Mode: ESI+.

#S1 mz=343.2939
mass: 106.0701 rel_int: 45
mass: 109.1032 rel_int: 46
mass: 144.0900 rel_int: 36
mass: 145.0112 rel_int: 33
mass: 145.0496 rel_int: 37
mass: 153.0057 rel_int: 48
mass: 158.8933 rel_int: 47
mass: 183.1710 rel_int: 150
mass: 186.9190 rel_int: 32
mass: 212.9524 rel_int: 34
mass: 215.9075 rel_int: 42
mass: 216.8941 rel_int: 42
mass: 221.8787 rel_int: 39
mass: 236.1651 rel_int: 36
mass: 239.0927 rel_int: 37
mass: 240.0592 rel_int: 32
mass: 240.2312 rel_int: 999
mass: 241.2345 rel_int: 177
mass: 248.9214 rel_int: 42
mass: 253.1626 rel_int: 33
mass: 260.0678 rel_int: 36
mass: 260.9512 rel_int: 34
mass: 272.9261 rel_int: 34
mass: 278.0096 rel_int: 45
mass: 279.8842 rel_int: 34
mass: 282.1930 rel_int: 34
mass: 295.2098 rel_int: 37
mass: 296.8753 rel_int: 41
The ion is C19H39N2O3+. Likely class: Carboxylic acids and derivatives. Confidence 0.99. It comes off at 414 s.
Peaks: 240.2312 C15H30NO+

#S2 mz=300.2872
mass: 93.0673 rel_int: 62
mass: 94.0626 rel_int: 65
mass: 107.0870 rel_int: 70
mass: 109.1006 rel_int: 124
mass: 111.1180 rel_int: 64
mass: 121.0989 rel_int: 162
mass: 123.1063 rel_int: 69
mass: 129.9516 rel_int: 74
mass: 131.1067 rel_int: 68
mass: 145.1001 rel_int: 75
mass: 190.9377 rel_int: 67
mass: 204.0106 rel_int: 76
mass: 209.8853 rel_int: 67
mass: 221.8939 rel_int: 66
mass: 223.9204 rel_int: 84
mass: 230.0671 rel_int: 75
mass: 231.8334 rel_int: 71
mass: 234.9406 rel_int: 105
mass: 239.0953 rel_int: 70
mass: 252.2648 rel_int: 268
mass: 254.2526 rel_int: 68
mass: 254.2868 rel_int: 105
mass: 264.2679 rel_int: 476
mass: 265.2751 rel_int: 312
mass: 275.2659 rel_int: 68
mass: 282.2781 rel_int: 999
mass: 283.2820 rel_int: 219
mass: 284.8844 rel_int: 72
The ion is C18H38NO2+. Confidence 0.94. It comes off at 492 s.
Peaks: 109.1006 C8H13+; 131.1067 C7H15O2+; 264.2679 C18H34N+ (loss of 2 H2O); 282.2781 C18H36NO+ (loss of H2O)

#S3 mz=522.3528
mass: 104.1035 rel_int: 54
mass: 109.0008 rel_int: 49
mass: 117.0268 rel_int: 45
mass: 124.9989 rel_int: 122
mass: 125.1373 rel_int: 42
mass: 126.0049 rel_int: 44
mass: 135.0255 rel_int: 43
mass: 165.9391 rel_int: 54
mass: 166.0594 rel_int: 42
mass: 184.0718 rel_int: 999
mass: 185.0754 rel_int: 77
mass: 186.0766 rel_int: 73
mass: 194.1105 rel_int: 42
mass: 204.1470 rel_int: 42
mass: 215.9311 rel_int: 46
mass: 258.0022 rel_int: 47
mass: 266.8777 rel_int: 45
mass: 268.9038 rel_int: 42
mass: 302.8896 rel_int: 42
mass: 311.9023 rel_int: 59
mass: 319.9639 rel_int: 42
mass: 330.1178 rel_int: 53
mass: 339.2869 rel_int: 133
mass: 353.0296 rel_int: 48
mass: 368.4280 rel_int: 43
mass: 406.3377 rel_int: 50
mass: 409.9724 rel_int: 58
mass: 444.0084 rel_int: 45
The ion is C26H53NO7P+. Confidence 0.99. It comes off at 531 s.
Peaks: 124.9989 C2H6O4P+; 184.0718 C5H15NO4P+; 339.2869 C21H39O3+

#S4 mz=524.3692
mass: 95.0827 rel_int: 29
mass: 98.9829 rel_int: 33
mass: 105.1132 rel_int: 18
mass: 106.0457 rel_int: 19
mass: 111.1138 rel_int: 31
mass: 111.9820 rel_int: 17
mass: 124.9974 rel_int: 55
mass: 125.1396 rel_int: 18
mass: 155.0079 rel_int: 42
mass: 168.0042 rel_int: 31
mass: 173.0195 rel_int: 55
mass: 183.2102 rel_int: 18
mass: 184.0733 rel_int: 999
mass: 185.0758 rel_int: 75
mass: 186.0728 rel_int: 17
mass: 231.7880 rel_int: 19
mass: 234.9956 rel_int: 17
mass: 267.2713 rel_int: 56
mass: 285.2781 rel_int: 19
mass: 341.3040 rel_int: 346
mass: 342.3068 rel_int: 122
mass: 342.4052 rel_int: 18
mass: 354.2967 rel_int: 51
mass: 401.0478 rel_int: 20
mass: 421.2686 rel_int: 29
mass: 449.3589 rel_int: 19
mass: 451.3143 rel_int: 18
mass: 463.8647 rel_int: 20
The ion is C26H55NO7P+. Likely class: Glycerophospholipids. Confidence 1.00. It comes off at 558 s.
Peaks: 173.0195 C3H10O6P+; 184.0733 C5H15NO4P+; 341.3040 C21H41O3+; 354.2967 C21H40NO3+

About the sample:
Source: Mus musculus
MS platform: maXis
Preparation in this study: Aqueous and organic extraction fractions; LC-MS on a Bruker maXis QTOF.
Study design: Control mouse dataset with aqueous (A) and organic (B) extraction fractions of numbered samples, plus chow, stool, control and QC samples. Runs are triplicate injections of each sample.
Extract: aqueous
Dataset: Mouse dataset
